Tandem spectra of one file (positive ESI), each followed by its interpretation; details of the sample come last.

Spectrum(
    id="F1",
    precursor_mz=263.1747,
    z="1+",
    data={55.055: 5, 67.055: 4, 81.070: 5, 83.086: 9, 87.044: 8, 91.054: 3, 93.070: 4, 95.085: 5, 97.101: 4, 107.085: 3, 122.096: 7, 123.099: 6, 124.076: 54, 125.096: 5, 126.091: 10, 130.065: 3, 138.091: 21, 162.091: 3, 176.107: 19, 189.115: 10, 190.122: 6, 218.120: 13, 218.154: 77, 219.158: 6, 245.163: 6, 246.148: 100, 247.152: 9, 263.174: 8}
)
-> Ion formula C15H23N2O2+; adduct and structure open. Retention time: 3.0 min.
Peak formulas, by exact mass: m/z 55.055 C4H7+; m/z 67.055 C5H7+; m/z 81.070 C6H9+; m/z 83.086 C6H11+; m/z 87.044 C4H7O2+; m/z 93.070 C7H9+; m/z 95.085 C7H11+; m/z 122.096 C8H12N+; m/z 124.076 C7H10NO+; m/z 125.096 C8H13O+; m/z 126.091 C7H12NO+; m/z 138.091 C8H12NO+; m/z 176.107 C11H14NO+ (C4H9NO lost); m/z 189.115 C12H15NO+•; m/z 190.122 C12H16NO+ (C3H7NO lost); m/z 218.154 C14H20NO+ (CH3NO lost); m/z 246.148 C15H20NO2+ (NH3 lost); m/z 263.174 C15H23N2O2+ (precursor)

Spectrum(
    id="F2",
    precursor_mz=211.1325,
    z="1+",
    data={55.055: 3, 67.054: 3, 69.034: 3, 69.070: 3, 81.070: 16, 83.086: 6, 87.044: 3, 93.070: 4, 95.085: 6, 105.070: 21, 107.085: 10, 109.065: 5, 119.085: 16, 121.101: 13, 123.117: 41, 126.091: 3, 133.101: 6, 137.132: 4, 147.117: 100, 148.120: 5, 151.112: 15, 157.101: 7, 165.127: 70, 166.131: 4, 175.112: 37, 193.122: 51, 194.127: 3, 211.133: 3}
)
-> Level 3: related to the [M+H-H2O]+ ion of Sebacic acid, O=C(O)CCCCCCCCC(=O)O, with +C2H2 (+26.0157 Da). Ion formula C12H19O3+. Probably C2H2 more (two carbons and a double bond); the site is not known. The link is tentative. Retention time: 2.9 min.
Peak formulas, by exact mass: m/z 67.054 C5H7+; m/z 69.070 C5H9+; m/z 81.070 C6H9+; m/z 93.070 C7H9+; m/z 95.085 C7H11+; m/z 105.070 C8H9+; m/z 107.085 C8H11+; m/z 109.065 C7H9O+; m/z 119.085 C9H11+ (C3H8O3 lost); m/z 121.101 C9H13+ (C3H6O3 lost); m/z 123.117 C9H15+ (C3H4O3 lost); m/z 133.101 C10H13+ (C2H6O3 lost); m/z 137.132 C10H17+ (C2H2O3 lost); m/z 147.117 C11H15+ (CH2O2 + H2O lost); m/z 157.101 C12H13+ (3 H2O lost); m/z 165.127 C11H17O+ (CH2O2 lost); m/z 175.112 C12H15O+ (2 H2O lost); m/z 193.122 C12H17O2+ (H2O lost); m/z 211.133 C12H19O3+ (precursor)

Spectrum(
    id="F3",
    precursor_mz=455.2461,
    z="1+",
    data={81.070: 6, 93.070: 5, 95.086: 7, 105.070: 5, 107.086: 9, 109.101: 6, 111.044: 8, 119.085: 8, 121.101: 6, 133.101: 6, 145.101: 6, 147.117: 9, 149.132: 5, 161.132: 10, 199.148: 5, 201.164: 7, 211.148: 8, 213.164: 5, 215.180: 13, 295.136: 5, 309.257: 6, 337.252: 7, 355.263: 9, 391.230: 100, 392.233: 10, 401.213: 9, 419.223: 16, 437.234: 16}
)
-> Level 4: C24H39O6S+. Retention time: 3.1 min.
Peak formulas, by exact mass: m/z 81.070 C6H9+; m/z 93.070 C7H9+; m/z 95.086 C7H11+; m/z 105.070 C8H9+; m/z 107.086 C8H11+; m/z 109.101 C8H13+; m/z 111.044 C6H7O2+; m/z 119.085 C9H11+; m/z 121.101 C9H13+; m/z 133.101 C10H13+; m/z 145.101 C11H13+; m/z 147.117 C11H15+; m/z 149.132 C11H17+; m/z 161.132 C12H17+; m/z 199.148 C15H19+; m/z 201.164 C15H21+; m/z 211.148 C16H19+; m/z 213.164 C16H21+; m/z 215.180 C16H23+; m/z 295.136 C16H23O3S+; m/z 309.257 C23H33+; m/z 355.263 C24H35O2+ (H4O4S lost); m/z 391.230 C23H35O3S+ (CH2O2 + H2O lost); m/z 401.213 C24H33O3S+ (3 H2O lost); m/z 419.223 C24H35O4S+ (2 H2O lost); m/z 437.234 C24H37O5S+ (H2O lost)

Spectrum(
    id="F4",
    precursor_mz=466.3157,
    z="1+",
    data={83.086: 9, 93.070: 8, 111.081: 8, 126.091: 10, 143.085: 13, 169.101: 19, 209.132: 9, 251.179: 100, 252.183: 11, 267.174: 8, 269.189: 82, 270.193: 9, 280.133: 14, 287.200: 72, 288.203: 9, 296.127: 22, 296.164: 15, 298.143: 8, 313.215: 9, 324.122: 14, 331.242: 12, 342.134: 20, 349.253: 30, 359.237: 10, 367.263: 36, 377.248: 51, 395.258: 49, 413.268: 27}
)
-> Ion formula C26H44NO6+; adduct and structure open. Retention time: 3.1 min.
Peak formulas, by exact mass: m/z 83.086 C6H11+; m/z 93.070 C7H9+; m/z 111.081 C7H11O+; m/z 143.085 C11H11+; m/z 169.101 C13H13+; m/z 209.132 C16H17+; m/z 251.179 C19H23+; m/z 287.200 C19H27O2+; m/z 331.242 C25H31+; m/z 349.253 C25H33O+; m/z 367.263 C25H35O2+ (CH9NO4 lost); m/z 377.248 C26H33O2+ (H11NO4 lost); m/z 395.258 C26H35O3+ (H9NO3 lost); m/z 413.268 C26H37O4+ (2 H2O + NH3 lost)

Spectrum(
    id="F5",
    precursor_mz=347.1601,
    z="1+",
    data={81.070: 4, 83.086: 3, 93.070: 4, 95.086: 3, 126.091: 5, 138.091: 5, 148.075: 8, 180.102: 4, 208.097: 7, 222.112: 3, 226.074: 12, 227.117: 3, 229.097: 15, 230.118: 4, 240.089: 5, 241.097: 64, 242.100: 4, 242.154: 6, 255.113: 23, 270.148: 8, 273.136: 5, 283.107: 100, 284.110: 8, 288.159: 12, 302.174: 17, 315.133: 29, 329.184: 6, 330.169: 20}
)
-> C18H23N2O5+; most likely C18H22N2O5 as [M+H]+. No structure assigned. Retention time: 2.9 min.
Peak formulas, by exact mass: m/z 81.070 C6H9+; m/z 126.091 C7H12NO+; m/z 138.091 C8H12NO+; m/z 148.075 C9H10NO+; m/z 180.102 C10H14NO2+; m/z 208.097 C11H14NO3+; m/z 226.074 C13H10N2O2+•; m/z 229.097 C13H13N2O2+; m/z 241.097 C14H13N2O2+; m/z 242.154 C16H20NO+; m/z 255.113 C15H15N2O2+ (C3H8O3 lost); m/z 270.148 C17H20NO2+ (CH3NO3 lost); m/z 283.107 C16H15N2O3+ (C2H8O2 lost); m/z 288.159 C17H22NO3+ (CHNO2 lost); m/z 315.133 C17H19N2O4+ (CH4O lost)

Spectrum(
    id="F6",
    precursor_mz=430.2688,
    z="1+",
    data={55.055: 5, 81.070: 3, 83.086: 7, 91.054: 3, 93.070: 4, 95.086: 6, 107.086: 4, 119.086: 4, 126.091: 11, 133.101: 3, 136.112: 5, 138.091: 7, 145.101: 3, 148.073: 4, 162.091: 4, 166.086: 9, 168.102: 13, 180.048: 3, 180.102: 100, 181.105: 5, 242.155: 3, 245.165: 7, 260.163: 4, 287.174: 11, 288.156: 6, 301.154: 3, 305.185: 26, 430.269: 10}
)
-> Ion formula C24H36N3O4+; adduct and structure open. Retention time: 3.1 min.
Peak formulas, by exact mass: m/z 55.055 C4H7+; m/z 83.086 C6H11+; m/z 95.086 C7H11+; m/z 107.086 C8H11+; m/z 119.086 C9H11+; m/z 126.091 C7H12NO+; m/z 136.112 C9H14N+; m/z 138.091 C8H12NO+; m/z 162.091 C10H12NO+; m/z 166.086 C9H12NO2+; m/z 168.102 C9H14NO2+; m/z 180.102 C10H14NO2+; m/z 245.165 C15H21N2O+; m/z 287.174 C17H23N2O2+; m/z 305.185 C17H25N2O3+; m/z 430.269 C24H36N3O4+ (precursor)

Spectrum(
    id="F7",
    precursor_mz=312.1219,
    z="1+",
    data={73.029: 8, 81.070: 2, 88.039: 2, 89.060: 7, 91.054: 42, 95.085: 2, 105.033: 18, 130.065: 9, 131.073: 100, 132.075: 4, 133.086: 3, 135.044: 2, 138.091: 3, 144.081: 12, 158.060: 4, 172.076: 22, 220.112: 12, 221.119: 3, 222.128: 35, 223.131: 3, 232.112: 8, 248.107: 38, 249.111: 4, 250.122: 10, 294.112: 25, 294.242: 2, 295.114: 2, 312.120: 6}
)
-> Best ion formula, uncertain: C18H18NO4+. Retention time: 3.0 min.
Peak formulas, by exact mass: m/z 73.029 C3H5O2+; m/z 91.054 C7H7+; m/z 105.033 C7H5O+; m/z 130.065 C9H8N+; m/z 131.073 C9H9N+•; m/z 144.081 C10H10N+; m/z 158.060 C10H8NO+; m/z 172.076 C11H10NO+; m/z 220.112 C16H14N+ (C2H4O4 lost); m/z 222.128 C16H16N+ (C2H2O4 lost); m/z 232.112 C17H14N+ (CH4O4 lost); m/z 248.107 C17H14NO+ (CH2O2 + H2O lost); m/z 250.122 C17H16NO+ (CH2O3 lost); m/z 294.112 C18H16NO3+ (H2O lost); m/z 312.120 C18H18NO4+ (precursor)

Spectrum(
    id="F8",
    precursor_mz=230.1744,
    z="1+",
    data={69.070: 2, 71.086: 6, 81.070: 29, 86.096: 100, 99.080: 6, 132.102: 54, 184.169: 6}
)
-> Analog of Leu-C7:0 (CCCCCCC(=O)NC(CC(C)C)C(=O)O); mass difference -14.0157, -CH2. Formula C12H23NO3, [M+H]+. Most simply one CH2 fewer (demethylated form or lower homolog), position undetermined. Retention time: 3.1 min.
Peak formulas, by exact mass: m/z 69.070 C5H9+; m/z 71.086 C5H11+; m/z 81.070 C6H9+; m/z 86.096 C5H12N+; m/z 99.080 C6H11O+; m/z 132.102 C6H14NO2+ (C6H10O lost); m/z 184.169 C11H22NO+ (CH2O2 lost)

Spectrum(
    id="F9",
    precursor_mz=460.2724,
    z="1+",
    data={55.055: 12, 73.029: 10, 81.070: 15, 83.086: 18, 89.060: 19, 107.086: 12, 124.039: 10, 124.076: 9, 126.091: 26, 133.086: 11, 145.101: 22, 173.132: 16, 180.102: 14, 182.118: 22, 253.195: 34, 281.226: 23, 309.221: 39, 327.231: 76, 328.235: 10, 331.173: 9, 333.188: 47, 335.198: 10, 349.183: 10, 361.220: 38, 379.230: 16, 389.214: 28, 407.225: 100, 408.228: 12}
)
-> Ion formula C23H42NO6S+; adduct and structure open. Retention time: 2.9 min.
Peak formulas, by exact mass: m/z 55.055 C4H7+; m/z 73.029 C3H5O2+; m/z 81.070 C6H9+; m/z 83.086 C6H11+; m/z 107.086 C8H11+; m/z 145.101 C11H13+; m/z 173.132 C13H17+; m/z 180.102 C10H14NO2+; m/z 182.118 C10H16NO2+; m/z 281.226 C21H29+; m/z 309.221 C22H29O+; m/z 327.231 C22H31O2+; m/z 331.173 C20H27O2S+; m/z 333.188 C20H29O2S+; m/z 349.183 C20H29O3S+; m/z 361.220 C22H33O2S+ (CH9NO4 lost); m/z 379.230 C22H35O3S+ (CH7NO3 lost); m/z 389.214 C23H33O3S+ (H9NO3 lost); m/z 407.225 C23H35O4S+ (2 H2O + NH3 lost)

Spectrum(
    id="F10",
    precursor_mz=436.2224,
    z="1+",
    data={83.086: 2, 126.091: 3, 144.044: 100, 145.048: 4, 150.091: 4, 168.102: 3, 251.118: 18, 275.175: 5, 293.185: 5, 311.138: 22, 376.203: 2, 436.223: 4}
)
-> Ion formula C25H30N3O4+; adduct and structure open. Retention time: 3.0 min.
Peak formulas, by exact mass: m/z 144.044 C9H6NO+; m/z 150.091 C9H12NO+; m/z 251.118 C16H15N2O+; m/z 275.175 C16H23N2O2+; m/z 293.185 C16H25N2O3+; m/z 311.138 C18H19N2O3+; m/z 436.223 C25H30N3O4+ (precursor)

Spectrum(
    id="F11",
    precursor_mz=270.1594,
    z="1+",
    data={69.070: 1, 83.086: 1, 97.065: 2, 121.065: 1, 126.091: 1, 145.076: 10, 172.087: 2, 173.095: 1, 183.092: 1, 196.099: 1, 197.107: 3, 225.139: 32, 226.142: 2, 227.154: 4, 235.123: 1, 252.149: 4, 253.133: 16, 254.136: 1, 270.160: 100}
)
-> C16H20N3O+; most likely C16H19N3O as [M+H]+. No structure assigned. Retention time: 2.9 min.
Peak formulas, by exact mass: m/z 97.065 C6H9O+; m/z 126.091 C7H12NO+; m/z 145.076 C9H9N2+; m/z 172.087 C10H10N3+ (C6H10O lost); m/z 197.107 C13H13N2+ (C3H7NO lost); m/z 225.139 C15H17N2+ (CH3NO lost); m/z 227.154 C15H19N2+ (HNCO lost); m/z 252.149 C16H18N3+ (H2O lost); m/z 253.133 C16H17N2O+ (NH3 lost); m/z 270.160 C16H20N3O+ (precursor)

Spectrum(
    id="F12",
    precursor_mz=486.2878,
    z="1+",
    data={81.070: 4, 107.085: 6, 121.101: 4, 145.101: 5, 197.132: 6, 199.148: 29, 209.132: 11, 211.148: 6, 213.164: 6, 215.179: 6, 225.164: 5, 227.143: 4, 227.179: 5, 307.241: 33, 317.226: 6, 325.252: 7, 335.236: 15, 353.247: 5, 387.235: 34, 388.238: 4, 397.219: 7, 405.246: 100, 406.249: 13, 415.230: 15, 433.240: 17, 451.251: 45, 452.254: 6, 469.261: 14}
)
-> C25H44NO6S+; most likely C25H40O6S as [M+NH4]+. No structure assigned. Class: Steroids and steroid derivatives. Retention time: 3.0 min.
Peak formulas, by exact mass: m/z 81.070 C6H9+; m/z 107.085 C8H11+; m/z 121.101 C9H13+; m/z 145.101 C11H13+; m/z 197.132 C15H17+; m/z 199.148 C15H19+; m/z 209.132 C16H17+; m/z 211.148 C16H19+; m/z 213.164 C16H21+; m/z 215.179 C16H23+; m/z 225.164 C17H21+; m/z 227.143 C16H19O+; m/z 227.179 C17H23+; m/z 307.241 C23H31+; m/z 317.226 C24H29+; m/z 325.252 C23H33O+; m/z 335.236 C24H31O+; m/z 353.247 C24H33O2+; m/z 387.235 C24H35O2S+ (CH9NO4 lost); m/z 397.219 C25H33O2S+ (H11NO4 lost); m/z 405.246 C24H37O3S+ (CH7NO3 lost); m/z 415.230 C25H35O3S+ (H9NO3 lost); m/z 433.240 C25H37O4S+ (2 H2O + NH3 lost); m/z 451.251 C25H39O5S+ (H2O + NH3 lost); m/z 469.261 C25H41O6S+ (NH3 lost)

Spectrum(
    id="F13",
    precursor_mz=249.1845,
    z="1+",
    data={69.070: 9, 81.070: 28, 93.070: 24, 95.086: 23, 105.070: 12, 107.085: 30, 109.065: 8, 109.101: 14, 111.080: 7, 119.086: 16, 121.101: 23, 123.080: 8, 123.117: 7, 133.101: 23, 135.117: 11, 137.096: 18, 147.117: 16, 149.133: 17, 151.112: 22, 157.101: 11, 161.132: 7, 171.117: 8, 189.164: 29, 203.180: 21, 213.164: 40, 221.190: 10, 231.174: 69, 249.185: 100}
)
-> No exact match. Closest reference: 1-methyl-4-(6-methylhept-5-en-2-yl)-2,3-dioxabicyclo[2.2.2]oct-5-ene, CC(C)=CCCC(C)C12C=CC(C)(CC1)OO2 ([M+H]+ 237.1849), shifted by +12.0000 (+C). Formula C16H24O2, [M+H]+. The formula is firmer than the structure. Retention time: 3.1 min.
Peak formulas, by exact mass: m/z 69.070 C5H9+; m/z 81.070 C6H9+; m/z 93.070 C7H9+; m/z 95.086 C7H11+; m/z 105.070 C8H9+; m/z 107.085 C8H11+; m/z 109.065 C7H9O+; m/z 109.101 C8H13+; m/z 111.080 C7H11O+; m/z 119.086 C9H11+; m/z 121.101 C9H13+; m/z 123.080 C8H11O+; m/z 123.117 C9H15+; m/z 133.101 C10H13+; m/z 135.117 C10H15+; m/z 137.096 C9H13O+; m/z 147.117 C11H15+; m/z 149.133 C11H17+; m/z 151.112 C10H15O+ (C6H10O lost); m/z 161.132 C12H17+ (C4H8O2 lost); m/z 171.117 C13H15+ (C3H10O2 lost); m/z 189.164 C14H21+ (C2H4O2 lost); m/z 203.180 C15H23+ (CH2O2 lost); m/z 213.164 C16H21+ (2 H2O lost); m/z 231.174 C16H23O+ (H2O lost); m/z 249.185 C16H25O2+ (precursor)

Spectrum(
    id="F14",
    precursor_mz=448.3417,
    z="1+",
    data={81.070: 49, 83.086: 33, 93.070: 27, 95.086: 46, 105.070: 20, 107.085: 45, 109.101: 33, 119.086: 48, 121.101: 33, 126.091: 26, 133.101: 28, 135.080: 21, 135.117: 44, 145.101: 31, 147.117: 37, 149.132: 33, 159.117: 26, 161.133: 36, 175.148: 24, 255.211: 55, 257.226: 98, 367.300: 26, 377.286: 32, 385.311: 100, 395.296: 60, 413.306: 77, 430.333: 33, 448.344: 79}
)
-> Ion formula C27H46NO4+; adduct and structure open. Retention time: 3.1 min.
Peak formulas, by exact mass: m/z 81.070 C6H9+; m/z 83.086 C6H11+; m/z 93.070 C7H9+; m/z 95.086 C7H11+; m/z 105.070 C8H9+; m/z 107.085 C8H11+; m/z 109.101 C8H13+; m/z 119.086 C9H11+; m/z 121.101 C9H13+; m/z 126.091 C7H12NO+; m/z 133.101 C10H13+; m/z 135.080 C9H11O+; m/z 135.117 C10H15+; m/z 145.101 C11H13+; m/z 147.117 C11H15+; m/z 149.132 C11H17+; m/z 159.117 C12H15+; m/z 161.133 C12H17+; m/z 175.148 C13H19+; m/z 255.211 C19H27+; m/z 257.226 C19H29+; m/z 367.300 C26H39O+ (CH7NO3 lost); m/z 385.311 C26H41O2+ (CH5NO2 lost); m/z 395.296 C27H39O2+ (2 H2O + NH3 lost); m/z 413.306 C27H41O3+ (H2O + NH3 lost); m/z 430.333 C27H44NO3+ (H2O lost); m/z 448.344 C27H46NO4+ (precursor)

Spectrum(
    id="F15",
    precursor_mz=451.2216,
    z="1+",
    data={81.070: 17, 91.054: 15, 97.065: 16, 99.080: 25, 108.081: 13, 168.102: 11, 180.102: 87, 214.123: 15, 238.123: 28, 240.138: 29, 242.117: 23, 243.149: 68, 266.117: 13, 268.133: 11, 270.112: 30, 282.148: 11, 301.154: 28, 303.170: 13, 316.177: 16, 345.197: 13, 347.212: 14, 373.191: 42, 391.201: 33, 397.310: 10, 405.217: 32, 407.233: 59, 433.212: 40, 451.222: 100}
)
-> Ion formula C26H31N2O5+; adduct and structure open. Retention time: 2.9 min.
Peak formulas, by exact mass: m/z 81.070 C6H9+; m/z 91.054 C7H7+; m/z 97.065 C6H9O+; m/z 99.080 C6H11O+; m/z 108.081 C7H10N+; m/z 168.102 C9H14NO2+; m/z 180.102 C10H14NO2+; m/z 214.123 C14H16NO+; m/z 238.123 C16H16NO+; m/z 240.138 C16H18NO+; m/z 242.117 C15H16NO2+; m/z 243.149 C15H19N2O+; m/z 266.117 C17H16NO2+; m/z 268.133 C17H18NO2+; m/z 270.112 C16H16NO3+; m/z 282.148 C18H20NO2+; m/z 301.154 C17H21N2O3+; m/z 303.170 C17H23N2O3+; m/z 316.177 C18H24N2O3+•; m/z 345.197 C23H25N2O+; m/z 347.212 C23H27N2O+; m/z 373.191 C24H25N2O2+ (C2H6O3 lost); m/z 391.201 C24H27N2O3+ (C2H4O2 lost); m/z 405.217 C25H29N2O3+ (CH2O2 lost); m/z 407.233 C25H31N2O3+ (CO2 lost); m/z 433.212 C26H29N2O4+ (H2O lost); m/z 451.222 C26H31N2O5+ (precursor)

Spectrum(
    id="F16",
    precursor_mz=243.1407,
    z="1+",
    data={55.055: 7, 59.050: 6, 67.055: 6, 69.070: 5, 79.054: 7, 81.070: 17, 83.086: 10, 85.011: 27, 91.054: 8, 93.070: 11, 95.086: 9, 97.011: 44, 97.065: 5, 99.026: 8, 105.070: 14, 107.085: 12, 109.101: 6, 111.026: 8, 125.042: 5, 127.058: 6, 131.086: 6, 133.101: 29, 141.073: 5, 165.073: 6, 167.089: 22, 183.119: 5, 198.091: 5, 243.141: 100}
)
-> Best ion formula, uncertain: C13H23O2S+. Retention time: 3.0 min.
Peak formulas, by exact mass: m/z 55.055 C4H7+; m/z 59.050 C3H7O+; m/z 67.055 C5H7+; m/z 69.070 C5H9+; m/z 79.054 C6H7+; m/z 81.070 C6H9+; m/z 83.086 C6H11+; m/z 85.011 C4H5S+; m/z 91.054 C7H7+; m/z 93.070 C7H9+; m/z 95.086 C7H11+; m/z 97.011 C5H5S+; m/z 97.065 C6H9O+; m/z 99.026 C5H7S+; m/z 105.070 C8H9+; m/z 107.085 C8H11+; m/z 109.101 C8H13+; m/z 111.026 C6H7S+; m/z 125.042 C7H9S+; m/z 127.058 C7H11S+; m/z 131.086 C10H11+; m/z 133.101 C10H13+; m/z 141.073 C8H13S+; m/z 165.073 C10H13S+ (C3H10O2 lost); m/z 167.089 C10H15S+ (C3H8O2 lost); m/z 243.141 C13H23O2S+ (precursor)

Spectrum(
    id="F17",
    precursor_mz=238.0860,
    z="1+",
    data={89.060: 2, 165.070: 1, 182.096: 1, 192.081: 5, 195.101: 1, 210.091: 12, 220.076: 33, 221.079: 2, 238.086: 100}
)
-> C15H12NO2+; most likely C15H11NO2 as [M+H]+. No structure assigned. Retention time: 2.9 min.
Peak formulas, by exact mass: m/z 192.081 C14H10N+ (CH2O2 lost); m/z 210.091 C14H12NO+ (CO lost); m/z 220.076 C15H10NO+ (H2O lost); m/z 238.086 C15H12NO2+ (precursor)
Structure candidates for C15H11NO2 [M+H]+, most likely first: 0.10 3-[(2-hydroxyphenyl)methylidene]-1H-indol-2-one, O=C1Nc2ccccc2C1=Cc1ccccc1O; 0.07 3-[(4-hydroxyphenyl)methylidene]-1H-indol-2-one, O=C1Nc2ccccc2C1=Cc1ccc(O)cc1; 0.04 2-[(2-hydroxyphenyl)methylidene]-1H-indol-3-one, O=C1C(=Cc2ccccc2O)Nc2ccccc21; 0.79 other

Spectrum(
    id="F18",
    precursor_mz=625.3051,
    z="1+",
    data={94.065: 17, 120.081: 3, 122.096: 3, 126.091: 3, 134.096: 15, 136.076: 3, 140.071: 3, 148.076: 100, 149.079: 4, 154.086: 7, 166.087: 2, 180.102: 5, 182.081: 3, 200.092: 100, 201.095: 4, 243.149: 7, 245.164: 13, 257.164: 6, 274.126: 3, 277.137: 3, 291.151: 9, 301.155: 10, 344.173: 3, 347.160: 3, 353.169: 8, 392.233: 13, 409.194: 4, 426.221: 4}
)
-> C33H45N4O6S+; most likely C33H44N4O6S as [M+H]+. No structure assigned. Retention time: 3.1 min.
Peak formulas, by exact mass: m/z 94.065 C6H8N+; m/z 134.096 C9H12N+; m/z 148.076 C9H10NO+; m/z 154.086 C8H12NO2+; m/z 180.102 C10H14NO2+; m/z 200.092 C9H14NO4+; m/z 243.149 C15H19N2O+; m/z 245.164 C15H21N2O+; m/z 257.164 C16H21N2O+; m/z 291.151 C16H23N2OS+; m/z 353.169 C21H25N2OS+; m/z 392.233 C24H30N3O2+; m/z 409.194 C24H29N2O2S+

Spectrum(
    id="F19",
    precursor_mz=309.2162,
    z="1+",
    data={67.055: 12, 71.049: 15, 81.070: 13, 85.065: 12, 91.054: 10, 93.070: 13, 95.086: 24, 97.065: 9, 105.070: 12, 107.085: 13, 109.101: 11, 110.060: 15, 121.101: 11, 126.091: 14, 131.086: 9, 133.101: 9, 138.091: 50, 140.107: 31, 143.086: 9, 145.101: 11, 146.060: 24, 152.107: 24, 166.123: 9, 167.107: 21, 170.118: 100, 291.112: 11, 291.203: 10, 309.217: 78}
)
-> Ion formula C17H29N2O3+; adduct and structure open. Retention time: 3.1 min.
Peak formulas, by exact mass: m/z 67.055 C5H7+; m/z 71.049 C4H7O+; m/z 81.070 C6H9+; m/z 85.065 C5H9O+; m/z 91.054 C7H7+; m/z 93.070 C7H9+; m/z 95.086 C7H11+; m/z 97.065 C6H9O+; m/z 105.070 C8H9+; m/z 107.085 C8H11+; m/z 109.101 C8H13+; m/z 110.060 C6H8NO+; m/z 121.101 C9H13+; m/z 126.091 C7H12NO+; m/z 131.086 C10H11+; m/z 133.101 C10H13+; m/z 138.091 C8H12NO+; m/z 140.107 C8H14NO+; m/z 143.086 C11H11+; m/z 145.101 C11H13+; m/z 146.060 C9H8NO+; m/z 152.107 C9H14NO+; m/z 166.123 C10H16NO+; m/z 167.107 C10H15O2+; m/z 170.118 C9H16NO2+; m/z 309.217 C17H29N2O3+ (precursor)

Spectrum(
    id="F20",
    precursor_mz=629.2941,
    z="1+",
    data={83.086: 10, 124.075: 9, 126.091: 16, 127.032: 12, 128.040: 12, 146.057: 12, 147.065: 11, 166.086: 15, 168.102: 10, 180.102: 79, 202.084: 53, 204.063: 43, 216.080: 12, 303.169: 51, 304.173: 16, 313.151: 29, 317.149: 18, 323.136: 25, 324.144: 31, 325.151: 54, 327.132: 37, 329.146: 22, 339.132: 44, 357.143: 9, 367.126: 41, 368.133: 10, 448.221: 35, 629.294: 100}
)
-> C33H42N4NaO7+; most likely C33H42N4O7 as [M+Na]+. No structure assigned. Retention time: 2.8 min.
Peak formulas, by exact mass: m/z 83.086 C6H11+; m/z 124.075 C7H10NO+; m/z 126.091 C7H12NO+; m/z 146.057 C7H9NNaO+; m/z 147.065 C6H11O4+; m/z 166.086 C9H12NO2+; m/z 168.102 C9H14NO2+; m/z 180.102 C10H14NO2+; m/z 202.084 C10H13NNaO2+; m/z 204.063 C9H11NNaO3+; m/z 216.080 C16H10N+; m/z 317.149 C17H21N2O4+; m/z 324.144 C16H22NO6+; m/z 327.132 C16H20N2NaO4+; m/z 339.132 C17H20N2NaO4+; m/z 448.221 C24H31N3NaO4+; m/z 629.294 C33H42N4NaO7+ (precursor)

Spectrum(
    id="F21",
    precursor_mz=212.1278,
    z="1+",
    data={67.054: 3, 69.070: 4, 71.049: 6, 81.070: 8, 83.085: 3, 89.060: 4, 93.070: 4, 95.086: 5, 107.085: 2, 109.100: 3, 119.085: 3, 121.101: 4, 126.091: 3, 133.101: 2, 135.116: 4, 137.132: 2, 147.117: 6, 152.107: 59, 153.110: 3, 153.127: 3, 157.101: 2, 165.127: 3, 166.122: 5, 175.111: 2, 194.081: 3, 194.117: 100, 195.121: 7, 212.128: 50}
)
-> C11H18NO3+; most likely C11H17NO3 as [M+H]+. No structure assigned. Retention time: 2.9 min.
Peak formulas, by exact mass: m/z 69.070 C5H9+; m/z 71.049 C4H7O+; m/z 81.070 C6H9+; m/z 93.070 C7H9+; m/z 95.086 C7H11+; m/z 152.107 C9H14NO+ (C2H4O2 lost); m/z 166.122 C10H16NO+ (CH2O2 lost); m/z 194.117 C11H16NO2+ (H2O lost); m/z 212.128 C11H18NO3+ (precursor)

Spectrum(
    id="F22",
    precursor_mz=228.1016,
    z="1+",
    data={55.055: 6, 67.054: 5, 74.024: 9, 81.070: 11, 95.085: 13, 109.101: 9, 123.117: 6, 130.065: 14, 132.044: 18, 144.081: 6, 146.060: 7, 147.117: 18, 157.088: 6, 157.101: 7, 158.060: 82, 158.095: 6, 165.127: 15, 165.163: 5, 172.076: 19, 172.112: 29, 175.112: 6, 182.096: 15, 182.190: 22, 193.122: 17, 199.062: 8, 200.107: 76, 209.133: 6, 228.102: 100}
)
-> Ion formula C14H14NO2+; adduct and structure open. Retention time: 3.0 min.
Peak formulas, by exact mass: m/z 55.055 C4H7+; m/z 67.054 C5H7+; m/z 74.024 C2H4NO2+; m/z 81.070 C6H9+; m/z 130.065 C9H8N+ (C5H6O2 lost); m/z 132.044 C8H6NO+ (C6H8O lost); m/z 144.081 C10H10N+ (C4H4O2 lost); m/z 146.060 C9H8NO+ (C5H6O lost); m/z 157.101 C12H13+ (C2HNO2 lost); m/z 158.060 C10H8NO+ (C4H6O lost); m/z 158.095 C11H12N+ (C3H2O2 lost); m/z 172.076 C11H10NO+ (C3H4O lost); m/z 172.112 C12H14N+ (C2O2 lost); m/z 182.096 C13H12N+ (CH2O2 lost); m/z 199.062 C12H9NO2+•; m/z 200.107 C13H14NO+ (CO lost); m/z 228.102 C14H14NO2+ (precursor)

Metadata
Source given for the study: environmental samples
Instrument: Q Exactive
Preparation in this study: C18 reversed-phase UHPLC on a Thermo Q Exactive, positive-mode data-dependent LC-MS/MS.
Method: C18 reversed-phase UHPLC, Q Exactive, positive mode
Study: EMP 500 Metabolomics
Tags: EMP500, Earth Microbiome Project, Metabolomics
